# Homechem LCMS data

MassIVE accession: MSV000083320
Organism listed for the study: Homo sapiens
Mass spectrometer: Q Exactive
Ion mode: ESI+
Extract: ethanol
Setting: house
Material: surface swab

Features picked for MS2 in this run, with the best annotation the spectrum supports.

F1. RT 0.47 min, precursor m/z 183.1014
95.049 / 100 [C6H7O+ (C4H8O2 lost)], 95.086 / 17 [C7H11+ (C3H4O3 lost)], 99.044 / 17 [C5H7O2+ (C5H8O lost)], 109.065 / 26 [C7H9O+ (C3H6O2 lost)], 123.044 / 45 [C7H7O2+ (C3H8O lost)]
123.080 / 43, 125.060 / 19 [C7H9O2+ (C3H6O lost)], 137.060 / 15 [C8H9O2+ (C2H6O lost)], 165.091 / 35 [C10H13O2+ (H2O lost)], 183.101 / 42 [precursor]
What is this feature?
The ion is C10H15O3+.

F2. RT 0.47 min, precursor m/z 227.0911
103.054 / 3, 121.065 / 9 [C8H9O+ (C3H6O4 lost)], 131.049 / 6 [C9H7O+ (C2H8O4 lost)], 137.060 / 7 [C8H9O2+ (C3H6O3 lost)], 149.060 / 15 [C9H9O2+ (C2H6O3 lost)]
159.044 / 5 [C10H7O2+ (CH8O3 lost)], 167.070 / 100 [C9H11O3+ (C2H4O2 lost)], 177.055 / 27 [C10H9O3+ (CH6O2 lost)], 209.079 / 5, 227.088 / 5
What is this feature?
Likely formula C11H14O5 ([M+H]+, ion C11H15O5+).

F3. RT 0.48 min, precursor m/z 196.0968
124.039 / 28 [C6H6NO2+ (C4H8O lost)], 168.065 / 100 [C8H10NO3+ (C2H4 lost)], 178.086 / 3, 196.097 / 85 [precursor]
What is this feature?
Likely formula C10H14NO3 ([M]+, ion C10H14NO3+).
Structure candidates for C10H14NO3 [M]+, most likely first: CCOC(=O)c1ccc[n+](CCO)c1 (in silico), p=0.17; CCOC(=O)c1cc[n+](CCO)cc1 (in silico), p=0.04; none of these, p=0.79

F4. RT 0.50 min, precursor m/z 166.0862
103.054 / 5 [C8H7+ (CH5NO2 lost)], 120.081 / 100 [C8H10N+ (CH2O2 lost)], 122.096 / 6 [C8H12N+ (CO2 lost)], 138.055 / 5 [C7H8NO2+ (C2H4 lost)], 166.086 / 18 [precursor]
What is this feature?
The ion is C9H12NO2+.

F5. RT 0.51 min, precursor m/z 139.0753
79.054 / 14 [C6H7+ (C2H4O2 lost)], 83.049 / 18 [C5H7O+ (C3H4O lost)], 91.054 / 14 [C7H7+ (CH4O2 lost)], 93.070 / 55 [C7H9+ (CH2O2 lost)], 95.049 / 18 [C6H7O+ (C2H4O lost)]
97.065 / 71 [C6H9O+ (C2H2O lost)], 111.044 / 13 [C6H7O2+ (C2H4 lost)], 111.080 / 55 [C7H11O+ (CO lost)], 121.065 / 32 [C8H9O+ (H2O lost)], 139.075 / 100 [precursor]
Which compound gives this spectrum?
The ion is C8H11O2+.

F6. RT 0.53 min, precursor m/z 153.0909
93.070 / 21 [C7H9+ (C2H4O2 lost)], 95.049 / 88 [C6H7O+ (C3H6O lost)], 107.049 / 18 [C7H7O+ (C2H6O lost)], 107.086 / 14 [C8H11+ (CH2O2 lost)], 109.065 / 16 [C7H9O+ (C2H4O lost)]
111.044 / 14 [C6H7O2+ (C3H6 lost)], 111.080 / 100 [C7H11O+ (C2H2O lost)], 125.060 / 13 [C7H9O2+ (C2H4 lost)], 135.080 / 15, 153.091 / 53 [precursor]
Identity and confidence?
The ion is C9H13O2+.

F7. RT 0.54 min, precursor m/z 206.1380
76.076 / 86 [C3H10NO+ (C6H10O3 lost)], 87.044 / 16, 102.055 / 21 [C4H8NO2+ (C5H12O2 lost)], 104.071 / 8, 160.097 / 14
160.112 / 18, 170.118 / 26 [C9H16NO2+ (2 H2O lost)], 188.108 / 23, 188.128 / 44 [C9H18NO3+ (H2O lost)], 206.139 / 100 [precursor]
What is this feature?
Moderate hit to Dexpanthenol, N(CCCO)C(=O)C(O)C(C)(C)CO; C9H19NO4 as [M+H]+. The formula is firmer than the structure. (Fatty Acyls)

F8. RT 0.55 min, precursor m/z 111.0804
79.054 / 1 [C6H7+ (CH4O lost)], 81.070 / 3 [C6H9+ (CH2O lost)], 81.074 / 1, 83.049 / 16 [C5H7O+ (C2H4 lost)], 83.086 / 4 [C6H11+ (CO lost)]
91.054 / 9, 93.033 / 2, 93.070 / 22 [C7H9+ (H2O lost)], 95.049 / 5 [C6H7O+ (CH4 lost)], 111.080 / 100 [precursor]
What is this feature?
The ion is C7H11O+. Class: Organooxygen compounds.

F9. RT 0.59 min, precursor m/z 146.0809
86.096 / 44, 87.044 / 23 [C4H7O2+ (C2H5NO lost)], 100.039 / 13 [C4H6NO2+ (C2H6O lost)], 118.050 / 100 [C4H8NO3+ (C2H4 lost)], 118.086 / 4 [C5H12NO2+ (CO lost)]
128.049 / 4, 128.070 / 6 [C6H10NO2+ (H2O lost)], 146.081 / 20 [precursor]
Identity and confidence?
Likely formula C6H11NO3 ([M+H]+, ion C6H12NO3+). Class: Carboxylic acids and derivatives.

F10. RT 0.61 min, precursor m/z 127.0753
79.054 / 21 [C6H7+ (CH4O2 lost)], 81.034 / 19 [C5H5O+ (C2H6O lost)], 81.070 / 77 [C6H9+ (CH2O2 lost)], 83.049 / 35 [C5H7O+ (C2H4O lost)], 85.029 / 100 [C4H5O2+ (C3H6 lost)]
85.065 / 15 [C5H9O+ (C2H2O lost)], 99.080 / 16 [C6H11O+ (CO lost)], 109.028 / 11, 109.065 / 30 [C7H9O+ (H2O lost)], 127.075 / 49 [precursor]
What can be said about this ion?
The ion is C7H11O2+.

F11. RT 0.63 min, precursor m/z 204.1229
81.070 / 23 [C6H9+ (C3H9NO4 lost)], 86.060 / 21, 96.044 / 19, 114.055 / 17, 122.081 / 100
141.091 / 48 [C8H13O2+ (CH5NO2 lost)], 144.101 / 17, 162.128 / 56, 169.086 / 30 [C9H13O3+ (H2O + NH3 lost)], 187.096 / 17 [C9H15O4+ (NH3 lost)]
What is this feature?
The ion is C9H18NO4+.

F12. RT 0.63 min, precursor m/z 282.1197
153.041 / 4, 164.057 / 70 [C6H6N5O+ (C5H10O3 lost)], 192.051 / 11 [C7H6N5O2+ (C4H10O2 lost)], 208.083 / 100 [C8H10N5O2+ (C3H6O2 lost)], 236.078 / 51 [C9H10N5O3+ (C2H6O lost)]
238.094 / 5 [C9H12N5O3+ (C2H4O lost)], 282.120 / 97 [precursor]
What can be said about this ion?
Likely formula C11H15N5O4 ([M+H]+, ion C11H16N5O4+). Class: Imidazopyrimidines.
